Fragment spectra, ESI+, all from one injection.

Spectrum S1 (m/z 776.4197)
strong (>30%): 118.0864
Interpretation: No confident match or formula. Collision energy 30.

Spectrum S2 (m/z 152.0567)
strong (>30%): 152.0567 [C5H6N5O+ (precursor)]
medium (5-30%): 135.0302 [C5H3N4O+]
weak (<5%): 134.0461 [C5H4N5+] 128.0456 110.0352 [C4H4N3O+] 109.0512 [C4H5N4+]
Interpretation: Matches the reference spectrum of guanine. Formula C5H5N5O, ion [M+H]+, structure O=c1nc(N)[nH]c2nc[nH]c12. Class: Organoheterocyclic compounds > Imidazopyrimidines. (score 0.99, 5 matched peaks). Collision energy 30.

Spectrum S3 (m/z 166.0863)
strong (>30%): 120.0809 [C8H10N+]
Interpretation: Phenylalanine, C9H11NO2, [M+H]+, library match (level 2). SMILES NC(Cc1ccccc1)C(=O)O. Collision energy 30.

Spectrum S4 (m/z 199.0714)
strong (>30%): 171.0764 [C7H11N2O3+] 126.0551 [C6H8NO2+] 84.0450 [C4H6NO+] 60.0451 [C2H6NO+]
medium (5-30%): 199.0713 [C8H11N2O4+ (precursor)] 169.0608 [C7H9N2O3+] 154.0498 [C7H8NO3+] 153.0658 [C7H9N2O2+] 141.0658 [C6H9N2O2+] 111.0555 [C5H7N2O+] 98.0605 [C5H8NO+]
weak (<5%): 181.0607 [C8H9N2O3+]
Interpretation: Composition C8H11N2O4+; not identified further. Likely class: Carboxylic acids and derivatives. Estimated probability 0.99. Collision energy 30.

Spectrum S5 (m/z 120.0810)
strong (>30%): 120.0810 [C8H10N+ (precursor)] 103.0546 [C8H7+]
medium (5-30%): 93.0704 [C7H9+]
weak (<5%): 91.0548 [C7H7+]
Interpretation: Composition C8H10N+; not identified further. Possibly formed in the source. Estimated probability 1.00. Collision energy 30.
